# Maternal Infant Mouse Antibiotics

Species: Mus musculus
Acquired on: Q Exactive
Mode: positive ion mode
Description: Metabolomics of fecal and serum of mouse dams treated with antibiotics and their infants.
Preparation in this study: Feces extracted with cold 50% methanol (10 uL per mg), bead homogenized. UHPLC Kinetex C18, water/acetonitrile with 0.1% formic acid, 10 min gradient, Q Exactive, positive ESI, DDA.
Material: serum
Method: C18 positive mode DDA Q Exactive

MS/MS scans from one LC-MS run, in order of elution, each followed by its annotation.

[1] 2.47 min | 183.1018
79.0545 52 C6H7+
81.0701 23
95.0856 185 C7H11+
105.0700 233 C8H9+
113.9639 152
117.9799 20
123.0806 999 C8H11O+
124.0839 84
131.9744 31
133.0649 48 C9H9O+
141.9588 33
151.0755 543 C9H11O2+
152.0789 53
Interpretation: The ion is C10H15O3+. Possibly formed in the source.

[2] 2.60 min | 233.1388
55.0548 81 C4H7+
69.0703 287 C5H9+
73.0288 214 C3H5O2+
83.0496 94 C5H7O+
85.0287 146 C4H5O2+
85.0651 120 C5H9O+
97.0648 155 C6H9O+
99.0810 72 C6H11O+
101.0599 242 C5H9O2+
105.0700 95 C8H9+
109.1012 133 C8H13+
111.0442 239 C6H7O2+
113.0599 125 C6H9O2+
114.8959 73
115.0756 266 C6H11O2+
120.0184 78
124.0838 78
129.0548 300 C6H9O3+
130.0655 76
131.0706 163 C6H11O3+
133.1013 279 C10H13+
144.1384 202
148.1107 71
151.1120 232 C10H15O+
155.0704 251 C8H11O3+
164.9207 87
164.9302 84
171.1017 139 C9H15O3+
173.0812 423 C8H13O4+
179.1069 155 C11H15O2+
188.0919 117
199.0966 142 C10H15O4+
215.1277 344 C11H19O4+
216.1320 98
217.1075 999 C10H17O5+
228.8997 79
Interpretation: Likely formula C11H20O5 ([M+H]+, ion C11H21O5+).
Structure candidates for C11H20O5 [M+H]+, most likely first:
  neopentyl glycol adipate, CC(C)(CO)COC(=O)CCCCC(=O)O, p=18%
  2-(2-hydroxyethyl)-1,7-dioxaspiro[5.5]undecane-4,5-diol, OCCC1CC(O)C(O)C2(CCCCO2)O1, p=4%
  6-(5-hydroxypentoxy)-6-oxohexanoic acid, O=C(O)CCCCC(=O)OCCCCCO, p=4%
  CC1CCC2(O1)OC(CCO)CC(O)C2O, p=3%
  something else, p=71%

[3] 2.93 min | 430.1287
55.9349 40
71.9297 25
71.9413 22
74.0969 33
79.0544 26
90.9478 41
91.8923 24
97.1011 26
113.9763 26
115.9557 21
125.0963 112 C8H13O+
140.0684 999
141.0718 33
153.0915 45
184.0193 24
193.1305 23
196.0181 56
200.0129 35
209.9484 25
225.0214 38
242.0239 60
243.0320 116
244.0395 25
260.0460 165
261.0424 702 C11H6FN4O3+
262.0451 50
284.0588 47 C13H7FN5O2+
297.0675 23
314.0456 41
347.8829 26
353.1045 34
370.1080 40
412.1183 405 C18H15FN7O4+
413.1230 128
430.1302 54 C18H17FN7O5+ precursor
Interpretation: Level 4: C18H16FN7O5 | [M+H]+.

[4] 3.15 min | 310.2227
51.9340 36
59.0496 176 C3H7O+
74.0968 47
80.8883 45
81.0702 53 C6H9+
85.0286 446 C4H5O2+
89.0598 999 C4H9O2+
90.0632 63
93.0697 47 C7H9+
101.0598 60 C5H9O2+
116.0533 46
123.0416 127
133.0859 304 C6H13O3+
156.0117 55
156.1023 56 C8H14NO2+
157.0970 43
163.0731 49
177.1120 211 C8H17O4+
195.0992 219
204.7921 46
237.1097 68
279.2182 47
287.1339 94
Interpretation: The ion is C14H32NO6+. Likely class: Organooxygen compounds.

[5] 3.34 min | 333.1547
69.0703 28
87.0443 22
105.0336 73 C7H5O+
105.0911 21
113.0599 26
115.0390 50 C5H7O3+
149.0599 999 C9H9O2+
150.0633 146
201.1123 144 C10H17O4+
Interpretation: The ion is C15H25O8+. Another ion of the same compound would help confirm this.
